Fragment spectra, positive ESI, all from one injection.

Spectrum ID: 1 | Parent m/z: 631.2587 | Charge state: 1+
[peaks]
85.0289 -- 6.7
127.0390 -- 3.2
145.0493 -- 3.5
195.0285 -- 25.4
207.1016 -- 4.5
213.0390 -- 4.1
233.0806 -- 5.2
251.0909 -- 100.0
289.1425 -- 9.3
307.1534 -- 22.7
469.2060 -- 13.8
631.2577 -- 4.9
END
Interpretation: Ion C29H43O15+, likely [M+H]+ of C29H42O15; structure open. Eluted at 4.6 min.
Peaks:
631.2577 C29H43O15+ (precursor)
469.2060 C23H33O10+
307.1534 C17H23O5+
289.1425 C17H21O4+
251.0909 C13H15O5+
233.0806 C13H13O4+
213.0390 C9H9O6+
207.1016 C12H15O3+
195.0285 C9H7O5+
85.0289 C4H5O2+

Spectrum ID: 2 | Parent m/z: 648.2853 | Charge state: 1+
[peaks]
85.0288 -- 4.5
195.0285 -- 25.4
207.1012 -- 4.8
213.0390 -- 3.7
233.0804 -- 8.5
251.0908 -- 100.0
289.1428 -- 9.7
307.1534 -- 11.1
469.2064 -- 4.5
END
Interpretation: Ion C29H46NO15+, likely [M+NH4]+ of C29H42O15; structure open. Eluted at 4.6 min.
Peaks:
469.2064 C23H33O10+
307.1534 C17H23O5+
289.1428 C17H21O4+
251.0908 C13H15O5+
233.0804 C13H13O4+
207.1012 C12H15O3+
195.0285 C9H7O5+
85.0288 C4H5O2+

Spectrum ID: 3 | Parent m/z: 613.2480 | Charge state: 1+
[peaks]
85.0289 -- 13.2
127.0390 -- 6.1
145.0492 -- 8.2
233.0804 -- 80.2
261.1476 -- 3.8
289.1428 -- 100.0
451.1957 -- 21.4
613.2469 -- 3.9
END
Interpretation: Ion formula C29H41O14+; adduct and structure open. Eluted at 4.6 min.
Peaks:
613.2469 C29H41O14+ (precursor)
451.1957 C23H31O9+
289.1428 C17H21O4+
233.0804 C13H13O4+
145.0492 C6H9O4+
127.0390 C6H7O3+
85.0289 C4H5O2+

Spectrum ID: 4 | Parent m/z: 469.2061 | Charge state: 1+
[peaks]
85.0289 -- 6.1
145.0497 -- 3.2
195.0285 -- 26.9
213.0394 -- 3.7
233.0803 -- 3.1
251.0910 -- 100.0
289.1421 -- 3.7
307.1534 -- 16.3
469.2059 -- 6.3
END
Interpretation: Ion formula probably C23H33O10+. Eluted at 4.6 min.
Peaks:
469.2059 C23H33O10+ (precursor)
307.1534 C17H23O5+
251.0910 C13H15O5+
195.0285 C9H7O5+
85.0289 C4H5O2+

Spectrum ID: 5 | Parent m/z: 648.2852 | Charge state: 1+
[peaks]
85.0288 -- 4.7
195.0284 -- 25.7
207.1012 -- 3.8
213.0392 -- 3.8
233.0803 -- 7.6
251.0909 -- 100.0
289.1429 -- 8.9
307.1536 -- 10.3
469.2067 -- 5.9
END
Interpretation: Ion C29H46NO15+, likely [M+NH4]+ of C29H42O15; structure open. Eluted at 4.6 min.
Peaks:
469.2067 C23H33O10+
307.1536 C17H23O5+
289.1429 C17H21O4+
251.0909 C13H15O5+
233.0803 C13H13O4+
195.0284 C9H7O5+
85.0288 C4H5O2+

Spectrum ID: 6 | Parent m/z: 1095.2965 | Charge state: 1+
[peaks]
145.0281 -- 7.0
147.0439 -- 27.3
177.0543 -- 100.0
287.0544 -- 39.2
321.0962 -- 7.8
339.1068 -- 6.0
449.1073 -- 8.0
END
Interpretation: Ion formula C52H55O26+; adduct and structure open. Eluted at 4.6 min.
Peaks:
449.1073 C21H21O11+
339.1068 C16H19O8+
321.0962 C16H17O7+
287.0544 C15H11O6+
177.0543 C10H9O3+
147.0439 C9H7O2+
145.0281 C9H5O2+

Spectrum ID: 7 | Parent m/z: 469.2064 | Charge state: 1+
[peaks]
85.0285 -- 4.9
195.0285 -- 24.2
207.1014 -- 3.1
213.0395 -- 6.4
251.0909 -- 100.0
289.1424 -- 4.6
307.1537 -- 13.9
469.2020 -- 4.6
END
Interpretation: Ion formula probably C23H33O10+. Eluted at 4.6 min.
Peaks:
469.2020 C23H33O10+ (precursor)
307.1537 C17H23O5+
251.0909 C13H15O5+
213.0395 C9H9O6+
195.0285 C9H7O5+
85.0285 C4H5O2+

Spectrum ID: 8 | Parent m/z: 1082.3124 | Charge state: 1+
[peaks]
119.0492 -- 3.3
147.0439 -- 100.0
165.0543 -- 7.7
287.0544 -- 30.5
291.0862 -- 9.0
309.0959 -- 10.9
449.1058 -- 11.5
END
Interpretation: Ion C51H56NO25+, likely [M+NH4]+ of C51H52O25; structure open. Likely class: Flavonoids. Eluted at 4.6 min.
Candidates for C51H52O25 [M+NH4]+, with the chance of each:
0.17 O=C(C=Cc1ccc(O)cc1)OCC1OC(OC2C(Oc3c(-c4ccc(O)cc4)oc4cc(OC5OC(CO)C(O)C(O)C5O)cc(O)c4c3=O)OC(COC(=O)C=Cc3ccc(O)cc3)C(O)C2O)C(O)C(O)C1O (in silico)
0.83 none of these
Peaks:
309.0959 C15H17O7+
291.0862 C15H15O6+
287.0544 C15H11O6+
165.0543 C9H9O3+
147.0439 C9H7O2+

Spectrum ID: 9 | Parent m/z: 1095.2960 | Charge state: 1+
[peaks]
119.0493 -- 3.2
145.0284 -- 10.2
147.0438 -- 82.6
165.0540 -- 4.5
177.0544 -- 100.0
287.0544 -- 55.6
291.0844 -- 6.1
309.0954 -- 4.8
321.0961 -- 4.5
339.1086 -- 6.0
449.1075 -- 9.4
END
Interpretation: Ion formula C52H55O26+; adduct and structure open. Likely class: Flavonoids. Eluted at 4.6 min.
Peaks:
449.1075 C21H21O11+
321.0961 C16H17O7+
287.0544 C15H11O6+
177.0544 C10H9O3+
165.0540 C9H9O3+
147.0438 C9H7O2+
145.0284 C9H5O2+

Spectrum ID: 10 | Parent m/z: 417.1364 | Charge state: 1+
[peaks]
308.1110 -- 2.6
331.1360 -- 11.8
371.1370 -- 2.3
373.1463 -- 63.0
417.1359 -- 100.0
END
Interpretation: Ion C16H26NaO11+, likely [M+Na]+ of C16H26O11; structure open. Eluted at 4.7 min.
Peaks:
417.1359 C16H26NaO11+ (precursor)
373.1463 C15H26NaO9+ (loss of CO2)
331.1360 C13H24NaO8+ (loss of C3H2O3)

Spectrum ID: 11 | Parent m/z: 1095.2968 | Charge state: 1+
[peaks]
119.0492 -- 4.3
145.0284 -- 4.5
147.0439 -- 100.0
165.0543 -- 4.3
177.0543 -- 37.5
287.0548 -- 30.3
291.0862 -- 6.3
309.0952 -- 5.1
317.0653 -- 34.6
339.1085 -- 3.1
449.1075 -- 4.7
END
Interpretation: Ion formula C52H55O26+; adduct and structure open. Eluted at 4.7 min.
Peaks:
449.1075 C21H21O11+
317.0653 C16H13O7+
291.0862 C15H15O6+
287.0548 C15H11O6+
177.0543 C10H9O3+
165.0543 C9H9O3+
147.0439 C9H7O2+
145.0284 C9H5O2+
119.0492 C8H7O+

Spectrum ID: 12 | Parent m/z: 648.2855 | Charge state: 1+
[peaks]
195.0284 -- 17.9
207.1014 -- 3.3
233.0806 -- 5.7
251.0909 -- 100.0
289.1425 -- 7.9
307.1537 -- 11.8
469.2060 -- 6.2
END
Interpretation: Ion C29H46NO15+, likely [M+NH4]+ of C29H42O15; structure open. Eluted at 4.7 min.
Peaks:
469.2060 C23H33O10+
307.1537 C17H23O5+
289.1425 C17H21O4+
251.0909 C13H15O5+
233.0806 C13H13O4+
195.0284 C9H7O5+

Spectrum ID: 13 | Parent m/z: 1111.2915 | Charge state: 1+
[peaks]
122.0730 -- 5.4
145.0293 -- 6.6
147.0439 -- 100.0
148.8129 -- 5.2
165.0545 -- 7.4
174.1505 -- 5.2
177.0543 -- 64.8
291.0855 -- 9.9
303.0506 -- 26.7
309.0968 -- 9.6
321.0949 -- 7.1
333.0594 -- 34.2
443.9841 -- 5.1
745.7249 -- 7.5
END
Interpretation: Ion C52H55O27+, likely [M+H]+ of C52H54O27; structure open. Eluted at 4.7 min.
Peaks:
309.0968 C15H17O7+
303.0506 C15H11O7+
291.0855 C15H15O6+
177.0543 C10H9O3+
165.0545 C9H9O3+
147.0439 C9H7O2+
145.0293 C9H5O2+

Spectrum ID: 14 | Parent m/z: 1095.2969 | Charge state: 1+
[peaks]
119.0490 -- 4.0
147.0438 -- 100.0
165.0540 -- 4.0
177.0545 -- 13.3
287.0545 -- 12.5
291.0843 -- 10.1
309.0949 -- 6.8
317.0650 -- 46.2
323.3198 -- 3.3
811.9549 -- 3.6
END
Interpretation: Ion C52H55O26+, likely [M+H]+ of C52H54O26; structure open. Eluted at 4.7 min.
Candidates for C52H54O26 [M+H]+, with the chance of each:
0.07 COc1cc(C=CC(=O)OCC2OC(OC3C(Oc4c(-c5ccc(O)cc5)oc5cc(OC6OC(CO)C(O)C(O)C6O)cc(O)c5c4=O)OC(COC(=O)C=Cc4ccc(O)cc4)C(O)C3O)C(O)C(O)C2O)ccc1O (in silico)
0.06 COc1cc(C=CC(=O)OCC2OC(Oc3c(-c4ccc(O)cc4)oc4cc(OC5OC(CO)C(O)C(O)C5O)cc(O)c4c3=O)C(OC3OC(COC(=O)C=Cc4ccc(O)cc4)C(O)C(O)C3O)C(O)C2O)ccc1O (in silico)
0.87 none of these
Peaks:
317.0650 C16H13O7+
287.0545 C15H11O6+
177.0545 C10H9O3+
165.0540 C9H9O3+
147.0438 C9H7O2+

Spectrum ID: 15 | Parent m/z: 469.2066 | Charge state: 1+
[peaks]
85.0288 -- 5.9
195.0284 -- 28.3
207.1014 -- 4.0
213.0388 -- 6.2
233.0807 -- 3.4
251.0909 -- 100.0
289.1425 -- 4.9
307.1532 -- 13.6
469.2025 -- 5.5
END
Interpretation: Ion formula probably C23H33O10+. Eluted at 4.7 min.
Peaks:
469.2025 C23H33O10+ (precursor)
307.1532 C17H23O5+
289.1425 C17H21O4+
251.0909 C13H15O5+
213.0388 C9H9O6+
195.0284 C9H7O5+
85.0288 C4H5O2+

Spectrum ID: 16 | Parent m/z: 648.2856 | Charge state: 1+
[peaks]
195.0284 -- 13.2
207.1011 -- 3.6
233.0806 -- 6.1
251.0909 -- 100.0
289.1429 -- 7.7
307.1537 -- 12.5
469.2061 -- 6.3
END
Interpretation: Ion C29H46NO15+, likely [M+NH4]+ of C29H42O15; structure open. Eluted at 4.7 min.
Peaks:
469.2061 C23H33O10+
307.1537 C17H23O5+
289.1429 C17H21O4+
251.0909 C13H15O5+
233.0806 C13H13O4+
195.0284 C9H7O5+

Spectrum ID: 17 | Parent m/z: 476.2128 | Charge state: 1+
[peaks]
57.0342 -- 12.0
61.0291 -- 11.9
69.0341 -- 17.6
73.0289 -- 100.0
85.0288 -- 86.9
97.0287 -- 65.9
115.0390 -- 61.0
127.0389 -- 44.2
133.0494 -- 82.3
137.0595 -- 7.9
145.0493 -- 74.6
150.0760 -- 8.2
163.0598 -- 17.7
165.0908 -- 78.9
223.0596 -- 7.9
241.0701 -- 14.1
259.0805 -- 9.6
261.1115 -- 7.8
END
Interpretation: Ion C21H34NO11+, likely [M+NH4]+ of C21H30O11; structure open. Likely class: Organooxygen compounds. Eluted at 4.7 min.
Candidates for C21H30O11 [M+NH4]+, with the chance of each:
0.44 Gein, C=CCc1ccc(OC2OC(COC3OCC(O)C(O)C3O)C(O)C(O)C2O)c(OC)c1
0.56 none of these
Peaks:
261.1115 C15H17O4+
259.0805 C11H15O7+
241.0701 C11H13O6+
223.0596 C11H11O5+
165.0908 C10H13O2+
163.0598 C6H11O5+
150.0760 C5H12NO4+
145.0493 C6H9O4+
137.0595 C8H9O2+
133.0494 C5H9O4+
127.0389 C6H7O3+
115.0390 C5H7O3+
97.0287 C5H5O2+
85.0288 C4H5O2+
73.0289 C3H5O2+
69.0341 C4H5O+
61.0291 C2H5O2+
57.0342 C3H5O+

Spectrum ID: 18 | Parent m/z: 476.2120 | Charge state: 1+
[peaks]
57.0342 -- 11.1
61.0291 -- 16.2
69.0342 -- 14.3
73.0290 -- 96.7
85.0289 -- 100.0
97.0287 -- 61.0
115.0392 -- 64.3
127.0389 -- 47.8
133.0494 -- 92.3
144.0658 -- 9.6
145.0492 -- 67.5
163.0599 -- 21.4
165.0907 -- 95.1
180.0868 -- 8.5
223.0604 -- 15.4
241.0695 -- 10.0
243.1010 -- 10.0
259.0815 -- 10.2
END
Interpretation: Ion C21H34NO11+, likely [M+NH4]+ of C21H30O11; structure open. Eluted at 4.7 min.
Candidates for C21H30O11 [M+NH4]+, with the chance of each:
0.44 Gein, C=CCc1ccc(OC2OC(COC3OCC(O)C(O)C3O)C(O)C(O)C2O)c(OC)c1
0.56 none of these
Peaks:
259.0815 C11H15O7+
243.1010 C15H15O3+
223.0604 C11H11O5+
180.0868 C6H14NO5+
165.0907 C10H13O2+
163.0599 C6H11O5+
145.0492 C6H9O4+
133.0494 C5H9O4+
127.0389 C6H7O3+
115.0392 C5H7O3+
97.0287 C5H5O2+
85.0289 C4H5O2+
73.0290 C3H5O2+
69.0342 C4H5O+
61.0291 C2H5O2+
57.0342 C3H5O+

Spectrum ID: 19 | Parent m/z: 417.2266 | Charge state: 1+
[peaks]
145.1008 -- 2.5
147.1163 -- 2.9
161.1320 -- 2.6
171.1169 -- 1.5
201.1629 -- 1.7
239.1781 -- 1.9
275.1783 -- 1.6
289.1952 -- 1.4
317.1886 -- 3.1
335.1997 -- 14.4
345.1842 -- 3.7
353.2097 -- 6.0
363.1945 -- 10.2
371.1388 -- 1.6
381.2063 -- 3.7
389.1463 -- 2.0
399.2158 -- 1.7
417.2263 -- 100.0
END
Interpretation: Ion C24H33O6+, likely [M+H]+ of C24H32O6; structure open. Eluted at 4.8 min.
Candidates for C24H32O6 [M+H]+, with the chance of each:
0.30 Hellebrigenin, CC12CCC3C(CCC4(O)CC(O)CCC34C=O)C1(O)CCC2c1ccc(=O)oc1
0.22 Arenobufagin, CC12CCC(O)CC1CCC1C2C(O)C(=O)C2(C)C(c3ccc(=O)oc3)CCC12O
0.08 CC12CCC(O)CC1CC(O)C1C2CC(O)C2(C)C(c3ccc(=O)oc3)CC3OC312
0.07 CC12C(O)CC(O)CC1CCC1C2CC(O)C2(C)C(c3ccc(=O)oc3)CC3OC312
0.06 CC12CCC3C(CCC4CC(O)CCC43C=O)C1(O)CC(O)C2c1ccc(=O)oc1
0.27 none of these
Peaks:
417.2263 C24H33O6+ (precursor)
399.2158 C24H31O5+ (loss of H2O)
381.2063 C24H29O4+ (loss of 2 H2O)
363.1945 C24H27O3+ (loss of 3 H2O)
345.1842 C24H25O2+ (loss of H8O4)
335.1997 C23H27O2+ (loss of CH6O4)
289.1952 C22H25+
201.1629 C15H21+
171.1169 C13H15+
161.1320 C12H17+
147.1163 C11H15+
145.1008 C11H13+

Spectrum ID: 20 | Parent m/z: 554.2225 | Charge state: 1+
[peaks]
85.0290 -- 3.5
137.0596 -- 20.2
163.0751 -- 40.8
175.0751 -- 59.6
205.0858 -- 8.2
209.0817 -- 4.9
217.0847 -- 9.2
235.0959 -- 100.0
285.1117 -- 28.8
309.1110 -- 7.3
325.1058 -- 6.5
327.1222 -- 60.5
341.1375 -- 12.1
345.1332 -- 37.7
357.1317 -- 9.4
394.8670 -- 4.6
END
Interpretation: Ion C26H36NO12+, likely [M+NH4]+ of C26H32O12; structure open. Eluted at 4.8 min.
Candidates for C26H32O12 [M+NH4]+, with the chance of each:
0.08 COc1cc(C2Oc3c(OC)cc(CCC(=O)O)cc3C2COC2OC(CO)C(O)C(O)C2O)ccc1O (in silico)
0.06 1-Hydroxypinoresinol 1-O-glucoside, COc1cc(C2OCC3(OC4OC(CO)C(O)C(O)C4O)C(c4ccc(O)c(OC)c4)OCC23)ccc1O
0.86 none of these
Peaks:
345.1332 C19H21O6+
341.1375 C20H21O5+
327.1222 C19H19O5+
285.1117 C17H17O4+
235.0959 C13H15O4+
209.0817 C11H13O4+
205.0858 C12H13O3+
175.0751 C11H11O2+
163.0751 C10H11O2+
137.0596 C8H9O2+

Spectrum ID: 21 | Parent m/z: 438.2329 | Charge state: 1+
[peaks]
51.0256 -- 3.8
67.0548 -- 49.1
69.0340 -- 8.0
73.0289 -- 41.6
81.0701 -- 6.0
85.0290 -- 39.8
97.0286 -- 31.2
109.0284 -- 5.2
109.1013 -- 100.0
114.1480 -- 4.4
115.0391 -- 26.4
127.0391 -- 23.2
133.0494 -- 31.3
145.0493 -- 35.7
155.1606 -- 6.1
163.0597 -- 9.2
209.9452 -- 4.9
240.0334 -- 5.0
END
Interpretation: Ion C19H36NO10+, likely [M+NH4]+ of C19H32O10; structure open. Eluted at 4.8 min.
Candidates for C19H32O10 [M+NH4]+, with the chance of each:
0.13 C=CC(CCC=CC)OC1OC(COC2OCC(O)C(O)C2O)C(O)C(O)C1O (in silico)
0.87 none of these
Peaks:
163.0597 C6H11O5+
145.0493 C6H9O4+
133.0494 C5H9O4+
127.0391 C6H7O3+
115.0391 C5H7O3+
109.1013 C8H13+
109.0284 C6H5O2+
97.0286 C5H5O2+
85.0290 C4H5O2+
81.0701 C6H9+
73.0289 C3H5O2+
69.0340 C4H5O+
67.0548 C5H7+

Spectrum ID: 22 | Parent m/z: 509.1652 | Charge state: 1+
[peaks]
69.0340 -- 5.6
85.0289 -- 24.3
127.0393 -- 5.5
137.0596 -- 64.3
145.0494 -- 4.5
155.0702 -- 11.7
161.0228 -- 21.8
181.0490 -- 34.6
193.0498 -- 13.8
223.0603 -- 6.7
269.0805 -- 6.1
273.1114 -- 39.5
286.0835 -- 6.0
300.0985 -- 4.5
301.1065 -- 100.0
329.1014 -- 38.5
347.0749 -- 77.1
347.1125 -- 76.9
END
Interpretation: Ion C24H29O12+, likely [M+H]+ of C24H28O12; structure open. Eluted at 4.8 min.
Peaks:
347.1125 C18H19O7+
329.1014 C18H17O6+
301.1065 C17H17O5+
273.1114 C16H17O4+
269.0805 C16H13O4+
223.0603 C11H11O5+
193.0498 C10H9O4+
181.0490 C9H9O4+
161.0228 C9H5O3+
155.0702 C8H11O3+
145.0494 C6H9O4+
137.0596 C8H9O2+
127.0393 C6H7O3+
85.0289 C4H5O2+
69.0340 C4H5O+

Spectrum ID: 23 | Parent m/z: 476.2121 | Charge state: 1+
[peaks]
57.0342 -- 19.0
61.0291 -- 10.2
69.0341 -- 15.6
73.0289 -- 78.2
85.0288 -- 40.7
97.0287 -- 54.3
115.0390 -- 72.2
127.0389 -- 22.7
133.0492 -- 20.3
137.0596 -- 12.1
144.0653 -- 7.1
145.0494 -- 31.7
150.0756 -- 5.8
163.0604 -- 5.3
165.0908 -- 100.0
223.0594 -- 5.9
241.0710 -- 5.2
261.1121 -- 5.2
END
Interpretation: Ion C21H34NO11+, likely [M+NH4]+ of C21H30O11; structure open. Eluted at 4.8 min.
Candidates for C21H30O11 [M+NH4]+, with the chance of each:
0.44 Gein, C=CCc1ccc(OC2OC(COC3OCC(O)C(O)C3O)C(O)C(O)C2O)c(OC)c1
0.56 none of these
Peaks:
261.1121 C15H17O4+
241.0710 C11H13O6+
223.0594 C11H11O5+
165.0908 C10H13O2+
163.0604 C6H11O5+
150.0756 C5H12NO4+
145.0494 C6H9O4+
137.0596 C8H9O2+
133.0492 C5H9O4+
127.0389 C6H7O3+
115.0390 C5H7O3+
97.0287 C5H5O2+
85.0288 C4H5O2+
73.0289 C3H5O2+
69.0341 C4H5O+
61.0291 C2H5O2+
57.0342 C3H5O+

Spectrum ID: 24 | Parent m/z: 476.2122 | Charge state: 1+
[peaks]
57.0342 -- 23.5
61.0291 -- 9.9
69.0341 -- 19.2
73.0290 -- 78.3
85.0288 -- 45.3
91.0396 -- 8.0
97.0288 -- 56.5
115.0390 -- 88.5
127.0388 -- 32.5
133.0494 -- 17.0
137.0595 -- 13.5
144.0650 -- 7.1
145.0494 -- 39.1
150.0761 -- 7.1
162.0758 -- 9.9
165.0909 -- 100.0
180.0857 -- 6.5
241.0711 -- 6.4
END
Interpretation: Ion C21H34NO11+, likely [M+NH4]+ of C21H30O11; structure open. Eluted at 4.8 min.
Candidates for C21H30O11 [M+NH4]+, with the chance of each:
0.44 Gein, C=CCc1ccc(OC2OC(COC3OCC(O)C(O)C3O)C(O)C(O)C2O)c(OC)c1
0.56 none of these
Peaks:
241.0711 C11H13O6+
180.0857 C6H14NO5+
165.0909 C10H13O2+
162.0758 C6H12NO4+
150.0761 C5H12NO4+
145.0494 C6H9O4+
137.0595 C8H9O2+
133.0494 C5H9O4+
127.0388 C6H7O3+
115.0390 C5H7O3+
97.0288 C5H5O2+
91.0396 C3H7O3+
85.0288 C4H5O2+
73.0290 C3H5O2+
69.0341 C4H5O+
61.0291 C2H5O2+
57.0342 C3H5O+

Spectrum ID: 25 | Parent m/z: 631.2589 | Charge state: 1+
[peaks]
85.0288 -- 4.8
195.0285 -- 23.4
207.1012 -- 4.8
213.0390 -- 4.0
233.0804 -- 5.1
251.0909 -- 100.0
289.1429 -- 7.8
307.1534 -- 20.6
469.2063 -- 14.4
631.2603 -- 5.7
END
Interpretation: Ion C29H43O15+, likely [M+H]+ of C29H42O15; structure open. Eluted at 4.8 min.
Peaks:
631.2603 C29H43O15+ (precursor)
469.2063 C23H33O10+
307.1534 C17H23O5+
289.1429 C17H21O4+
251.0909 C13H15O5+
233.0804 C13H13O4+
207.1012 C12H15O3+
195.0285 C9H7O5+
85.0288 C4H5O2+

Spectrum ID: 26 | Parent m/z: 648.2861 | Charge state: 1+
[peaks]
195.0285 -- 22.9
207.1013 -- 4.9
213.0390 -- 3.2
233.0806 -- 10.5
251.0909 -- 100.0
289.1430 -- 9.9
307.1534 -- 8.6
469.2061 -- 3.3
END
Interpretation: Ion C29H46NO15+, likely [M+NH4]+ of C29H42O15; structure open. Eluted at 4.8 min.
Peaks:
307.1534 C17H23O5+
289.1430 C17H21O4+
251.0909 C13H15O5+
233.0806 C13H13O4+
207.1013 C12H15O3+
195.0285 C9H7O5+

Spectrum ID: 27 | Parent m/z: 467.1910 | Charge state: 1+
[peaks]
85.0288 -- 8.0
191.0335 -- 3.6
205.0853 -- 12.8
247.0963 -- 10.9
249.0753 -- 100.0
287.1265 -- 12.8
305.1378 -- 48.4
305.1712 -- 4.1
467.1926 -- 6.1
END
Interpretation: Ion formula C23H31O10+; adduct and structure open. Eluted at 4.8 min.
Peaks:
467.1926 C23H31O10+ (precursor)
305.1378 C17H21O5+
249.0753 C13H13O5+
247.0963 C14H15O4+
205.0853 C12H13O3+
85.0288 C4H5O2+

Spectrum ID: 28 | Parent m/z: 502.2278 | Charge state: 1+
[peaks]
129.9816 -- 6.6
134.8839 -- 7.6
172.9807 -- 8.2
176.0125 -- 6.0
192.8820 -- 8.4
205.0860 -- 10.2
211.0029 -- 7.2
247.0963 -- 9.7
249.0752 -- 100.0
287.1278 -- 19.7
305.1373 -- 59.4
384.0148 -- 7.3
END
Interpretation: Ion C23H36NO11+, likely [M+NH4]+ of C23H32O11; structure open. Eluted at 4.8 min.
Peaks:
249.0752 C13H13O5+
247.0963 C14H15O4+
205.0860 C12H13O3+

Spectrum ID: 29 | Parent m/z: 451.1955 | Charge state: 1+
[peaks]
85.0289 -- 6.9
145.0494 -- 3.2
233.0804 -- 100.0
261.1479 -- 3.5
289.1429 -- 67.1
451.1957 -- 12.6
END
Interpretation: Ion formula probably C23H31O9+. Eluted at 4.9 min.
Peaks:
451.1957 C23H31O9+ (precursor)
289.1429 C17H21O4+
233.0804 C13H13O4+
85.0289 C4H5O2+

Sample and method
Source: Adromischus cristatus
Acquired on: Orbitrap Fusion
Study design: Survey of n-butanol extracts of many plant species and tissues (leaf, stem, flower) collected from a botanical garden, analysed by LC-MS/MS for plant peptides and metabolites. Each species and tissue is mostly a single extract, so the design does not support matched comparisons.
Material: flower
Setting: botanical garden, adult live plants
Study: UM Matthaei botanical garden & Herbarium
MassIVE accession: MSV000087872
